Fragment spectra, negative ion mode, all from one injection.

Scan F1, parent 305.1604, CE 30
MID, 8–33 %: 89.0764	92.9446	113.0611 [C6H9O2-]	137.0773
HIGH, > 33 %: 59.0138 [C2H3O2-]	141.0172
Annotation: Ion formula C14H25O7-; adduct and structure open. This ion alone may not settle the call. tR 5.4 min.

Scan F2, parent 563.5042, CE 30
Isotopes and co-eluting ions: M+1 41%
LOW, ≤ 8 %: 282.2521
HIGH, > 33 %: 281.2486 [C18H33O2-]
Annotation: Ion formula C36H67O4-; adduct and structure open. Likely class: Fatty Acyls. tR 5.0 min.

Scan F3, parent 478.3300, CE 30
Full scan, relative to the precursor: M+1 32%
LOW, ≤ 8 %: 59.0138 [C2H3O2-]	78.9591 [O3P-]	281.2521	417.2798
MID, 8–33 %: 61.9883	140.0121 [C2H7NO4P-]	196.0377 [C5H11NO5P-]	281.2865
HIGH, > 33 %: 478.3313 [C24H49NO6P- (precursor)]
Annotation: Ion formula C24H49NO6P-; adduct and structure open. Likely class: Glycerophospholipids. tR 5.0 min.

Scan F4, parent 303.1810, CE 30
MID, 8–33 %: 160.1934
HIGH, > 33 %: 57.0345 [C3H5O-]	59.0137 [C2H3O2-]	87.0086 [C3H3O3-]
Annotation: Ion formula C15H27O6-; adduct and structure open. tR 5.3 min.

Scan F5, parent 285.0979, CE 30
HIGH, > 33 %: 59.0138 [C2H3O2-]	87.0092 [C3H3O3-]
Annotation: Ion formula C13H17O7-; adduct and structure open. tR 5.3 min.

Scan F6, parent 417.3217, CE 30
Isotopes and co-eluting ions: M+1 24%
HIGH, > 33 %: 59.0138 [C2H3O2-]
Annotation: Ion formula C23H45O6-; adduct and structure open. tR 5.2 min.

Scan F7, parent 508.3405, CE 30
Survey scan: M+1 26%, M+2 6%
MID, 8–33 %: 196.0379 [C5H11NO5P-]	508.3395 [C25H51NO7P- (precursor)]
HIGH, > 33 %: 311.2955 [C20H39O2-]
Annotation: [M-H]- of LPE 20:0, C25H52NO7P (rule-based lipid annotation). The spectrum gives chain length, not branching or attachment site. tR 5.1 min.

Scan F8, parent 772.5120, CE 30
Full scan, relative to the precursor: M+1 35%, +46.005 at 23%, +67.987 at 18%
MID, 8–33 %: 89.9868	140.0117 [C2H7NO4P-]	259.0480 [C13H9NO5-•]	676.6049
HIGH, > 33 %: 281.2483 [C18H33O2-]	311.2238	772.5164 [C41H75NO10P- (precursor)]
Annotation: Lipid PE 36:3;O2 (C41H76NO10P, [M-H]-); chains and positions are not fixed. tR 5.2 min.

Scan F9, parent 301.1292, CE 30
MID, 8–33 %: 87.0458 [C4H7O2-]	157.0293	219.8597	241.1116
HIGH, > 33 %: 59.0140 [C2H3O2-]	87.0087 [C3H3O3-]	99.0458 [C5H7O2-]
Annotation: Ion formula C14H21O7-; adduct and structure open. tR 5.4 min.

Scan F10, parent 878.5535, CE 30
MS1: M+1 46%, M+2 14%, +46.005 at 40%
MID, 8–33 %: 311.9387	356.8110	829.9955
HIGH, > 33 %: 269.2493 [C17H33O2-]	279.2319	295.2282 [C18H31O3-]	301.2177 [C20H29O2-]	303.2341	804.5191 [C45H75NO9P- loss of C3H6O2]
Annotation: Ion C48H81NO11P-, likely [M+CH3COO]- of C46H78NO9P; structure open. Likely class: Glycerophospholipids. tR 5.3 min.

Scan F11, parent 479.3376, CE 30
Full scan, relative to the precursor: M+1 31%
LOW, ≤ 8 %: 59.0137 [C2H3O2-]	66.9120	219.9143	250.8721
HIGH, > 33 %: 121.0295 [C7H5O2-]
Annotation: Ion formula C28H47O6-; adduct and structure open. tR 5.4 min.

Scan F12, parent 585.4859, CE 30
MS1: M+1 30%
LOW, ≤ 8 %: 118.8666	145.0903
MID, 8–33 %: 89.0893	585.4841 [C36H66NaO4- (precursor)]
HIGH, > 33 %: 281.2489 [C18H33O2-]
Annotation: Ion formula C36H66NaO4-; adduct and structure open. This ion alone may not settle the call. tR 5.0 min.

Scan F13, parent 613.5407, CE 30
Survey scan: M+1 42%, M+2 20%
LOW, ≤ 8 %: 172.0745	255.2647	256.2366
HIGH, > 33 %: 255.2327 [C16H31O2-]
Annotation: Ion formula C37H73O6-; adduct and structure open. Likely class: Glycerolipids. tR 5.4 min.

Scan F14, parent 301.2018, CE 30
MID, 8–33 %: 83.0487	87.0086 [C3H3O3-]	87.0451 [C4H7O2-]	110.9733	113.0608 [C6H9O2-]	140.1210	208.9706
HIGH, > 33 %: 59.0138 [C2H3O2-]	301.2057
Annotation: Ion formula C16H29O5-; adduct and structure open. tR 5.3 min.

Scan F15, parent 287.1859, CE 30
LOW, ≤ 8 %: 71.0517	87.0088 [C3H3O3-]	108.0878	185.9635	203.9731	261.7107
MID, 8–33 %: 227.9737
HIGH, > 33 %: 59.0138 [C2H3O2-]
Annotation: Ion formula C15H27O5-; adduct and structure open. This ion alone may not settle the call. tR 5.4 min.

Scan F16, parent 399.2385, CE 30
MID, 8–33 %: 60.9604	87.0089 [C3H3O3-]	231.2787	243.7450
HIGH, > 33 %: 59.0138 [C2H3O2-]
Annotation: Ion formula C21H35O7-; adduct and structure open. tR 5.0 min.

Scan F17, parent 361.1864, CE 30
MID, 8–33 %: 87.0086 [C3H3O3-]	101.9506	113.0608 [C6H9O2-]	212.0295
HIGH, > 33 %: 59.0138 [C2H3O2-]
Annotation: Ion formula C17H29O8-; adduct and structure open. tR 5.1 min.

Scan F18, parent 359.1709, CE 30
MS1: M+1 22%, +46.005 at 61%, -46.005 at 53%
MID, 8–33 %: 87.0092 [C3H3O3-]	97.0659 [C6H9O-]	143.0719 [C7H11O3-]	264.9440	290.0561
HIGH, > 33 %: 59.0138 [C2H3O2-]
Annotation: Ion formula C17H27O8-; adduct and structure open. tR 5.2 min.

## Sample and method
Sample origin: Caenorhabditis elegans
Mass spectrometer: Thermo Orbitrap ID-X Tribrid
Study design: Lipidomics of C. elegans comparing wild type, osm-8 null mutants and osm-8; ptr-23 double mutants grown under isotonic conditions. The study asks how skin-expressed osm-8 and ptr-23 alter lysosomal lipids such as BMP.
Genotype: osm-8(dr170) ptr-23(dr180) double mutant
Time: day 1 adult
Material: whole worms (day 1 adults)
Method: negative mode lipidomics, C18
Medium: NGM plates with OP50, 51 mM NaCl
Title: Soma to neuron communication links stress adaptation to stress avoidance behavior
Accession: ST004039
